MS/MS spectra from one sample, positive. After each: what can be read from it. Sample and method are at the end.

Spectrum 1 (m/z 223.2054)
- MAIN PEAKS [10-100%]: 69.0333 [C4H5O+]; 223.2057 [C15H27O+ (precursor)]
- OTHER PEAKS [0-10%]: 95.0853 [C7H11+]; 97.0646 [C6H9O+]; 109.1011 [C8H13+]; 111.0803 [C7H11O+]; 121.1011 [C9H13+]; 125.0960 [C8H13O+ (C7H14 lost)]; 153.1275 [C10H17O+ (C5H10 lost)]; 167.1431 [C11H19O+ (C4H8 lost)]
Assignment: Likely formula C15H26O ([M+H]+, ion C15H27O+). Estimated probability 0.96. Eluted at 19.8 min.
Structure candidates for C15H26O [M+H]+, most likely first: 0.43 3-heptyl-5,5-dimethylcyclohex-2-en-1-one, CCCCCCCC1=CC(=O)CC(C)(C)C1 | 0.57 not listed

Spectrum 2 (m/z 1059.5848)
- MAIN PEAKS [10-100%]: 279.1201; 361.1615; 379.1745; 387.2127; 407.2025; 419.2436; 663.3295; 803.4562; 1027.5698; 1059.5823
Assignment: No confident match or formula. Eluted at 19.7 min.

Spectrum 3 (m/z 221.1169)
- MAIN PEAKS [10-100%]: 165.0543 [C9H9O3+ (C4H8 lost)]; 179.1063 [C11H15O2+ (C2H2O lost)]; 221.1167 [C13H17O3+ (precursor)]
- OTHER PEAKS [0-10%]: 137.0594 [C8H9O2+ (C5H8O lost)]; 161.0958 [C11H13O+ (C2H4O2 lost)]; 175.1114 [C12H15O+ (CH2O2 lost)]; 193.1219 [C12H17O2+ (CO lost)]; 203.1062 [C13H15O2+ (H2O lost)]
Assignment: The ion is C13H17O3+. Estimated probability 1.00. Eluted at 18.6 min.

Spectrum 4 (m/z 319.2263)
- MAIN PEAKS [10-100%]: 149.0959 [C10H13O+]; 165.1273 [C11H17O+]; 191.1429 [C13H19O+]; 217.1585 [C15H21O+]; 255.2106 [C19H27+ (CH2O2 + H2O lost)]; 273.2211 [C19H29O+ (CH2O2 lost)]; 301.2160 [C20H29O2+ (H2O lost)]; 319.2268 [C20H31O3+ (precursor)]
- OTHER PEAKS [0-10%]: 109.1009 [C8H13+]; 147.1167 [C11H15+]
Assignment: Level 3: related to the [M+H-H2O]+ ion of 7-hydroxy-1,4a-dimethyl-9-oxo-7-propan-2-yl-2,3,4,4b,5,6,10,10a-octahydrophenanthrene-1-carboxylic acid, CC(C)C1(O)C=C2C(=O)CC3C(C)(C(=O)O)CCCC3(C)C2CC1, with +H2 (+2.0157 Da). Ion formula C20H31O3+. Likely change: two more hydrogens (a reduced form). The formula is firmer than the structure. Eluted at 18.6 min.

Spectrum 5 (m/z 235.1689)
- MAIN PEAKS [10-100%]: 179.1064 [C11H15O2+ (C4H8 lost)]; 235.1688 [C15H23O2+ (precursor)]
- OTHER PEAKS [0-10%]: 57.0696 [C4H9+]; 149.0231
Assignment: Likely formula C15H22O2 ([M+H]+, ion C15H23O2+). Estimated probability 0.95. Eluted at 18.7 min.
Structure candidates for C15H22O2 [M+H]+, most likely first: 0.21 CCc1ccc(C(=O)OC(CC)C(C)C)cc1 | 0.79 not listed

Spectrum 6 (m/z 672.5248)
- MAIN PEAKS [10-100%]: 59.0490 [C3H7O+]; 115.1113 [C7H15O+]; 117.0906 [C6H13O2+]; 173.1538 [C10H21O2+]
- OTHER PEAKS [0-10%]: 57.0700 [C4H9+]; 115.8570; 218.0971; 273.0392; 536.6427; 539.7286
Assignment: Likely formula C34H70O11 ([M+NH4]+, ion C34H74NO11+). Class: Organooxygen compounds. Estimated probability 0.94. Eluted at 20.1 min.
Structure candidates for C34H70O11 [M+NH4]+, most likely first: 0.20 CCCCOC(C)COC(C)COC(C)COC(C)COC(C)COC(C)COC(C)COC(C)COC(C)COC(C)CO | 0.18 CCCCOCC(C)OCC(C)OCC(C)OCC(C)OCC(C)OCC(C)OCC(C)OCC(C)OCC(C)OCC(C)O (in silico) | 0.62 not listed

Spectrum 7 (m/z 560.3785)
- MAIN PEAKS [10-100%]: 117.0544 [C5H9O3+]; 121.0646 [C8H9O+]; 233.1898 [C16H25O+]; 277.2161 [C18H29O2+]
- OTHER PEAKS [0-10%]: 57.0697 [C4H9+]; 59.0489 [C3H7O+]; 87.0438 [C4H7O2+]; 147.0803 [C10H11O+]; 161.0808 [C7H13O4+]; 165.0909 [C10H13O2+]
Assignment: Likely formula C29H50O9 ([M+NH4]+, ion C29H54NO9+). Class: Benzene and substituted derivatives. Estimated probability 0.98. Eluted at 19.7 min.
Structure candidates for C29H50O9 [M+NH4]+, most likely first: 0.22 COC(=O)COCCOCCOCCOCCOCCOCCOc1ccc(C(C)(C)CC(C)(C)C)cc1 (in silico) | 0.04 CCCCCCCCc1ccc(OCCOCCOCCOCCOCCOCCOCC(=O)OC)cc1 | 0.74 not listed

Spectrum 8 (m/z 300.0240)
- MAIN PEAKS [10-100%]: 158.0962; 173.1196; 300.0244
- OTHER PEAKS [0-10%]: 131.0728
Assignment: Not annotated. Eluted at 19.3 min.

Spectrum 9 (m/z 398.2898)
- MAIN PEAKS [10-100%]: 117.0545 [C5H9O3+]; 121.0647 [C8H9O+]; 133.0647 [C9H9O+]; 149.0961 [C10H13O+]
- OTHER PEAKS [0-10%]: 59.0489 [C3H7O+]; 71.0853 [C5H11+]; 85.1010 [C6H13+]; 135.0803 [C9H11O+]; 177.0909 [C11H13O2+]
Assignment: Likely formula C22H36O5 ([M+NH4]+, ion C22H40NO5+). Class: Phenol ethers. Estimated probability 0.97. Eluted at 20.6 min.

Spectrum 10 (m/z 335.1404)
- MAIN PEAKS [10-100%]: 251.0466 [C12H12O4P+ (C6H12 lost)]; 293.0938 [C15H18O4P+ (C3H6 lost)]
Assignment: Likely formula C18H23O4P ([M+H]+, ion C18H24O4P+). Class: Organic phosphoric acids and derivatives. Estimated probability 0.98. Eluted at 21.1 min.
Structure candidates for C18H23O4P [M+H]+, most likely first: 0.06 bis(2-propan-2-ylphenyl) hydrogen phosphate, CC(C)c1ccccc1OP(=O)(O)Oc1ccccc1C(C)C | 0.06 bis(4-propan-2-ylphenyl) hydrogen phosphate, CC(C)c1ccc(OP(=O)(O)Oc2ccc(C(C)C)cc2)cc1 | 0.06 bis(3-propan-2-ylphenyl) hydrogen phosphate, CC(C)c1cccc(OP(=O)(O)Oc2cccc(C(C)C)c2)c1 | 0.82 not listed

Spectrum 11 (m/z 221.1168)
- MAIN PEAKS [10-100%]: 137.0596 [C8H9O2+ (C5H8O lost)]; 165.0545 [C9H9O3+ (C4H8 lost)]; 165.0907 [C10H13O2+ (C3H4O lost)]; 179.1065 [C11H15O2+ (C2H2O lost)]; 193.1586; 221.1172 [C13H17O3+ (precursor)]
- OTHER PEAKS [0-10%]: 153.0909 [C9H13O2+ (C4H4O lost)]; 193.1223 [C12H17O2+ (CO lost)]; 203.1069 [C13H15O2+ (H2O lost)]; 215.0490
Assignment: The ion is C13H17O3+. Estimated probability 1.00. Eluted at 18.9 min.

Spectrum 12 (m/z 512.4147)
- MAIN PEAKS [10-100%]: 89.0593 [C4H9O2+]; 133.0856 [C6H13O3+]; 177.1118 [C8H17O4+]
- OTHER PEAKS [0-10%]: 107.0700 [C4H11O3+]
Assignment: Likely formula C26H54O8 ([M+NH4]+, ion C26H58NO8+). Class: Organooxygen compounds. Estimated probability 0.94. Eluted at 19.1 min.
Structure candidates for C26H54O8 [M+NH4]+, most likely first: 0.32 Dodecylheptaglycol, CCCCCCCCCCCCOCCOCCOCCOCCOCCOCCOCCO | 0.04 CCCCCCCCCCC(C)OCCOCCOCCOCCOCCOCCOCCO (in silico) | 0.64 not listed

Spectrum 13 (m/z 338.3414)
- MAIN PEAKS [10-100%]: 69.0696 [C5H9+]; 83.0853 [C6H11+]; 95.0853 [C7H11+]; 97.1009 [C7H13+]; 111.1166 [C8H15+]; 114.0911 [C6H12NO+]; 121.1010 [C9H13+]; 135.1167 [C10H15+]; 149.1323 [C11H17+]; 338.3415 [C22H44NO+ (precursor)]
Assignment: FA 22:1 amide, C22H43NO, [M+H]+ (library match). (fatty acid amide). Eluted at 21.3 min.

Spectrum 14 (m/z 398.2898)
- MAIN PEAKS [10-100%]: 71.0853 [C5H11+]; 85.1009 [C6H13+]; 117.0545 [C5H9O3+]; 133.0648 [C9H9O+]; 149.0961 [C10H13O+]
- OTHER PEAKS [0-10%]: 59.0489 [C3H7O+]; 121.0647 [C8H9O+]; 135.0803 [C9H11O+]; 177.0907 [C11H13O2+]; 247.2056 [C17H27O+]
Assignment: The ion is C22H40NO5+. Estimated probability 1.00. Eluted at 20.4 min.

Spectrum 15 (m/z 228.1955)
- MAIN PEAKS [10-100%]: 81.0697 [C6H9+]; 83.0854 [C6H11+]; 95.0854 [C7H11+]; 97.1011 [C7H13+]; 109.1011 [C8H13+]; 123.1168 [C9H15+]; 133.1012 [C10H13+ (C3H13NO2 lost)]; 175.1483 [C13H19+ (2 H2O + NH3 lost)]; 193.1592 [C13H21O+ (H2O + NH3 lost)]; 210.1852 [C13H24NO+ (H2O lost)]
Assignment: The ion is C13H26NO2+. Class: Fatty Acyls. Estimated probability 1.00. Eluted at 21.2 min.

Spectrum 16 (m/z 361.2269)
- MAIN PEAKS [10-100%]: 160.1120 [C11H14N+]; 188.1069 [C12H14NO+]; 361.2274 [C24H29N2O+ (precursor)]
- OTHER PEAKS [0-10%]: 161.1155; 189.1103
Assignment: Likely formula C24H28N2O ([M+H]+, ion C24H29N2O+). Estimated probability 0.96. Eluted at 19.4 min.
Structure candidates for C24H28N2O [M+H]+, most likely first: 0.26 CN1C(=CC2C(=O)C(C)(C)c3ccccc3N2C)C(C)(C)c2ccccc21 | 0.11 CN1C2=CC3(OC2C(C)(C)c2ccccc21)N(C)c1ccccc1C3(C)C | 0.05 CN(C)c1ccc(C=C2CCCC(=Cc3ccc(N(C)C)cc3)C2=O)cc1 | 0.58 not listed

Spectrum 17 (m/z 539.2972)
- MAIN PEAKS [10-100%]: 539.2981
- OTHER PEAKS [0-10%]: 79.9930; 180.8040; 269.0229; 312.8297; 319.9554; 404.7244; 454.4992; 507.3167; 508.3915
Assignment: Not annotated. Eluted at 21.8 min.

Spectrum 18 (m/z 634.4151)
- MAIN PEAKS [10-100%]: 87.0438 [C4H7O2+]; 89.0594 [C4H9O2+]; 103.0387 [C4H7O3+]; 121.0644 [C8H9O+]; 131.0701 [C6H11O3+]; 133.0857 [C6H13O3+]; 147.0803 [C10H11O+]; 165.0909 [C10H13O2+]; 233.1897 [C16H25O+]; 277.2159 [C18H29O2+]
Assignment: Likely formula C32H56O11 ([M+NH4]+, ion C32H60NO11+). Class: Benzene and substituted derivatives. Estimated probability 0.98. Eluted at 18.8 min.
Structure candidates for C32H56O11 [M+NH4]+, most likely first: 0.09 CC(C)(C)CC(C)(C)c1ccc(OCCOCCOCCOCCOCCOCCOCCOCCOCC(=O)O)cc1 (in silico) | 0.06 CCCCCCCCc1ccccc1OCCOCCOCCOCCOCCOCCOCCOCCOCC(=O)O | 0.03 CCCCCCCCc1ccc(OCCOCCOCCOCCOCCOCCOCCOCCOCC(=O)O)cc1 | 0.82 not listed

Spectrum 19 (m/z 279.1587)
- MAIN PEAKS [10-100%]: 149.0232 [C8H5O3+]; 264.1143
- OTHER PEAKS [0-10%]: 95.0852 [C7H11+]; 121.1010 [C9H13+]; 193.0495 [C10H9O4+ (C6H14 lost)]; 223.0754; 237.1276; 251.1418
Assignment: Likely formula C16H22O4 ([M+H]+, ion C16H23O4+). Class: Benzene and substituted derivatives. Estimated probability 0.98. Eluted at 19.2 min.
Structure candidates for C16H22O4 [M+H]+, most likely first: 0.14 Dibutyl phthalate, CCCCOC(=O)c1ccccc1C(=O)OCCCC | 0.04 Octyl hydrogen phthalate, CCCCCCCCOC(=O)c1ccccc1C(=O)O | 0.04 Diisobutyl phthalate, CC(C)COC(=O)c1ccccc1C(=O)OCC(C)C | 0.78 not listed

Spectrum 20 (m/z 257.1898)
- MAIN PEAKS [10-100%]: 123.0803 [C8H11O+]; 131.0853 [C10H11+]; 135.1167 [C10H15+]; 161.1325 [C12H17+ (C6H8O lost)]; 162.1402 [C12H18+•]; 173.1325 [C13H17+ (C5H8O lost)]; 187.1479 [C14H19+ (C4H6O lost)]; 201.1271 [C14H17O+ (C4H8 lost)]; 215.1793 [C16H23+ (C2H2O lost)]; 257.1899 [C18H25O+ (precursor)]
Assignment: The ion is C18H25O+. Estimated probability 1.00. Eluted at 19.4 min.

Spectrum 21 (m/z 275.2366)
- MAIN PEAKS [10-100%]: 275.2369 [C19H31O+ (precursor)]
- OTHER PEAKS [0-10%]: 95.0853 [C7H11+]; 109.1011 [C8H13+]; 123.0804 [C8H11O+]; 135.1170 [C10H15+]; 147.1164 [C11H15+]; 163.1486 [C12H19+]; 165.1274 [C11H17O+]; 201.1633 [C15H21+ (C4H10O lost)]; 257.2261 [C19H29+ (H2O lost)]
Assignment: The ion is C19H31O+. Estimated probability 1.00. Eluted at 21.0 min.

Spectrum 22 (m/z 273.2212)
- MAIN PEAKS [10-100%]: 258.1977 [C18H26O+•]; 273.2212 [C19H29O+ (precursor)]
- OTHER PEAKS [0-10%]: 109.1012 [C8H13+]; 147.1167 [C11H15+]; 199.1478 [C15H19+ (C4H10O lost)]; 217.1581 [C15H21O+ (C4H8 lost)]; 245.2261 [C18H29+ (CO lost)]; 255.2105 [C19H27+ (H2O lost)]
Assignment: The ion is C19H29O+. Estimated probability 1.00. Eluted at 20.7 min.

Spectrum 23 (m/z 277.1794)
- MAIN PEAKS [10-100%]: 161.0957 [C11H13O+]; 163.0750 [C10H11O2+]; 165.0542 [C9H9O3+]; 203.1056 [C13H15O2+ (C4H10O lost)]; 219.1372 [C14H19O2+ (C3H6O lost)]; 221.1163 [C13H17O3+ (C4H8 lost)]; 235.1676; 249.1287; 259.1695 [C17H23O2+ (H2O lost)]; 277.1789 [C17H25O3+ (precursor)]
Assignment: The ion is C17H25O3+. Estimated probability 1.00. Eluted at 18.7 min.

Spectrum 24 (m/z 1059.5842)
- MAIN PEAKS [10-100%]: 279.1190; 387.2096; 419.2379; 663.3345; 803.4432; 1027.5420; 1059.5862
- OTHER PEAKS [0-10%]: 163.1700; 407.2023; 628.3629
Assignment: Not annotated. Eluted at 19.7 min.

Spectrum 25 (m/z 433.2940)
- MAIN PEAKS [10-100%]: 83.0488 [C5H7O+]; 125.0594 [C7H9O2+]; 143.0701 [C7H11O3+]
- OTHER PEAKS [0-10%]: 95.0853 [C7H11+]; 97.0645 [C6H9O+]; 119.0852 [C9H11+]; 121.1007 [C9H13+]; 133.1011 [C10H13+]; 135.1167 [C10H15+]; 159.1165 [C12H15+]
Assignment: The ion is C26H41O5+. Estimated probability 1.00. Eluted at 19.6 min.

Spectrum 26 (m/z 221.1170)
- MAIN PEAKS [10-100%]: 165.0545 [C9H9O3+ (C4H8 lost)]; 179.1065 [C11H15O2+ (C2H2O lost)]; 221.1170 [C13H17O3+ (precursor)]
- OTHER PEAKS [0-10%]: 137.0596 [C8H9O2+ (C5H8O lost)]; 161.0961 [C11H13O+ (C2H4O2 lost)]; 175.1116 [C12H15O+ (CH2O2 lost)]; 193.1221 [C12H17O2+ (CO lost)]; 203.1065 [C13H15O2+ (H2O lost)]
Assignment: The ion is C13H17O3+. Estimated probability 1.00. Eluted at 18.6 min.

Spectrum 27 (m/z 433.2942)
- MAIN PEAKS [10-100%]: 83.0488 [C5H7O+]; 95.0852 [C7H11+]; 107.0858 [C8H11+]; 109.1008 [C8H13+]; 119.0849 [C9H11+]; 121.1009 [C9H13+]; 125.0595 [C7H9O2+]; 133.1007 [C10H13+]; 143.0700 [C7H11O3+]; 433.2943 [C26H41O5+ (precursor)]
Assignment: The ion is C26H41O5+. Estimated probability 1.00. Eluted at 19.8 min.

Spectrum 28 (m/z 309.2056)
- MAIN PEAKS [10-100%]: 85.0281 [C4H5O2+]; 115.0387 [C5H7O3+]; 165.0544 [C9H9O3+]; 175.1115 [C12H15O+]; 193.1220 [C12H17O2+]; 221.1169 [C13H17O3+ (C5H12O lost)]; 253.1430 [C14H21O4+ (C4H8 lost)]
- OTHER PEAKS [0-10%]: 133.1010 [C10H13+]; 179.1063 [C11H15O2+]; 203.1064
Assignment: Likely formula C18H28O4 ([M+H]+, ion C18H29O4+). Estimated probability 0.83. Eluted at 18.5 min.

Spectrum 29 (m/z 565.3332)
- MAIN PEAKS [10-100%]: 335.2192 [C18H32NaO4+]; 507.3287 [C27H48NaO7+ (C2H2O2 lost)]; 565.3346 [C29H50NaO9+ (precursor)]
- OTHER PEAKS [0-10%]: 303.1935; 336.2226; 443.2780 [C27H39O5+]; 475.3028 [C26H44NaO6+ (C3H6O3 lost)]; 479.2234 [C23H36NaO9+ (C6H14 lost)]; 508.3336; 533.3083 [C28H46NaO8+ (CH4O lost)]
Assignment: Likely formula C29H50O9 ([M+Na]+, ion C29H50NaO9+). Estimated probability 0.96. Eluted at 19.4 min.

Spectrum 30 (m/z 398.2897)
- MAIN PEAKS [10-100%]: 71.0854 [C5H11+]; 117.0545 [C5H9O3+]; 121.0646 [C8H9O+]; 133.0647 [C9H9O+]; 149.0960 [C10H13O+]
- OTHER PEAKS [0-10%]: 59.0489 [C3H7O+]; 85.1010 [C6H13+]; 135.0805 [C9H11O+]; 177.0913 [C11H13O2+]
Assignment: Likely formula C22H36O5 ([M+NH4]+, ion C22H40NO5+). Class: Phenol ethers. Estimated probability 0.97. Eluted at 20.6 min.

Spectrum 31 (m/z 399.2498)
- MAIN PEAKS [10-100%]: 55.0540 [C4H7+]; 57.0696 [C4H9+]; 83.0852 [C6H11+]; 98.9838 [H4O4P+]; 101.0957 [C6H13O+]; 124.9995 [C2H6O4P+]; 143.0101 [C2H8O5P+]; 199.0726 [C6H16O5P+]
- OTHER PEAKS [0-10%]: 142.1221; 200.0756
Assignment: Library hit: Tri(butoxyethyl)phosphate; C18H39O7P; [M+H]+; O(CCCC)CCOP(=O)(OCCOCCCC)OCCOCCCC. Compound class: Organic phosphoric acids and derivatives. Eluted at 18.9 min.

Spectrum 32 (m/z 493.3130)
- MAIN PEAKS [10-100%]: 303.1927 [C17H28NaO3+]; 335.2189 [C18H32NaO4+]; 461.2866 [C25H42NaO6+ (CH4O lost)]; 493.3132 [C26H46NaO7+ (precursor)]
- OTHER PEAKS [0-10%]: 375.2138 [C20H32NaO5+]
Assignment: Likely formula C26H46O7 ([M+Na]+, ion C26H46NaO7+). Estimated probability 0.98. Eluted at 19.7 min.

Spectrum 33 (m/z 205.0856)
- MAIN PEAKS [10-100%]: 107.0849 [C8H11+ (C4H2O3 lost)]; 121.1010 [C9H13+ (C3O3 lost)]; 145.1010; 149.0953 [C10H13O+ (C2O2 lost)]; 159.1158; 163.1109; 177.1263; 187.1113; 190.0776; 205.0851 [C12H13O3+ (precursor)]
Assignment: The ion is C12H13O3+. Estimated probability 0.99. Eluted at 19.3 min.

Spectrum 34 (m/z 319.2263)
- MAIN PEAKS [10-100%]: 147.1167 [C11H15+]; 149.0959 [C10H13O+]; 165.1272 [C11H17O+]; 191.1429 [C13H19O+]; 217.1585 [C15H21O+]; 255.2106 [C19H27+ (CH2O2 + H2O lost)]; 273.2211 [C19H29O+ (CH2O2 lost)]; 301.2162 [C20H29O2+ (H2O lost)]; 319.2271 [C20H31O3+ (precursor)]
- OTHER PEAKS [0-10%]: 109.1009 [C8H13+]
Assignment: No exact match. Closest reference: 7-hydroxy-1,4a-dimethyl-9-oxo-7-propan-2-yl-2,3,4,4b,5,6,10,10a-octahydrophenanthrene-1-carboxylic acid, CC(C)C1(O)C=C2C(=O)CC3C(C)(C(=O)O)CCCC3(C)C2CC1 ([M+H-H2O]+ 317.2111), shifted by +2.0157 (+H2). Ion formula C20H31O3+. Suggests two more hydrogens (a reduced form). Treat the relationship as a lead only. Eluted at 18.6 min.

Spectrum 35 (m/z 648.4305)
- MAIN PEAKS [10-100%]: 117.0543 [C5H9O3+]; 121.0642 [C8H9O+]; 147.0801 [C10H11O+]; 233.1898 [C16H25O+]; 277.2157 [C18H29O2+]
- OTHER PEAKS [0-10%]: 59.0490 [C3H7O+]; 87.0441 [C4H7O2+]; 89.0594 [C4H9O2+]; 149.0960 [C10H13O+]; 165.0903 [C10H13O2+]
Assignment: Likely formula C33H58O11 ([M+NH4]+, ion C33H62NO11+). Class: Benzene and substituted derivatives. Estimated probability 0.99. Eluted at 19.6 min.
Structure candidates for C33H58O11 [M+NH4]+, most likely first: 0.19 COC(=O)COCCOCCOCCOCCOCCOCCOCCOCCOc1ccc(C(C)(C)CC(C)(C)C)cc1 (in silico) | 0.04 CCCCCCCCc1ccc(OCCOCCOCCOCCOCCOCCOCCOCCOCC(=O)OC)cc1 | 0.77 not listed

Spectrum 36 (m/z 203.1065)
- MAIN PEAKS [10-100%]: 161.0961 [C11H13O+ (C2H2O lost)]; 175.1117 [C12H15O+ (CO lost)]; 203.1066 [C13H15O2+ (precursor)]
Assignment: The ion is C13H15O2+. Estimated probability 1.00. Eluted at 18.6 min.

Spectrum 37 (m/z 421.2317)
- MAIN PEAKS [10-100%]: 146.9816 [C2H5NaO4P+]; 203.0441 [C6H13NaO4P+]; 221.0546 [C6H15NaO5P+]; 321.1434 [C12H27NaO6P+]; 322.1468; 421.2321 [C18H39NaO7P+ (precursor)]
- OTHER PEAKS [0-10%]: 141.0884 [C6H14NaO2+]
Assignment: Likely formula C18H39O7P ([M+Na]+, ion C18H39NaO7P+). Class: Organic phosphoric acids and derivatives. Estimated probability 1.00. Eluted at 18.9 min.
Structure candidates for C18H39O7P [M+Na]+, most likely first: 0.17 Tri(butoxyethyl)phosphate, CCCCOCCOP(=O)(OCCOCCCC)OCCOCCCC | 0.83 not listed

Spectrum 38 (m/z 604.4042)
- MAIN PEAKS [10-100%]: 117.0544 [C5H9O3+]; 121.0646 [C8H9O+]; 233.1899 [C16H25O+]; 277.2161 [C18H29O2+]
- OTHER PEAKS [0-10%]: 57.0697 [C4H9+]; 59.0489 [C3H7O+]; 87.0438 [C4H7O2+]; 147.0803 [C10H11O+]; 161.0806 [C7H13O4+]; 165.0909 [C10H13O2+]
Assignment: Likely formula C31H54O10 ([M+NH4]+, ion C31H58NO10+). Class: Benzene and substituted derivatives. Estimated probability 1.00. Eluted at 19.6 min.
Structure candidates for C31H54O10 [M+NH4]+, most likely first: 0.17 COC(=O)COCCOCCOCCOCCOCCOCCOCCOc1ccc(C(C)(C)CC(C)(C)C)cc1 (in silico) | 0.10 CCCCCCCCc1ccc(OCCOCCOCCOCCOCCOCCOCCOCC(=O)OC)cc1 | 0.73 not listed

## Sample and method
Source given for the study: environmental samples
Acquired on: Q Exactive
Preparation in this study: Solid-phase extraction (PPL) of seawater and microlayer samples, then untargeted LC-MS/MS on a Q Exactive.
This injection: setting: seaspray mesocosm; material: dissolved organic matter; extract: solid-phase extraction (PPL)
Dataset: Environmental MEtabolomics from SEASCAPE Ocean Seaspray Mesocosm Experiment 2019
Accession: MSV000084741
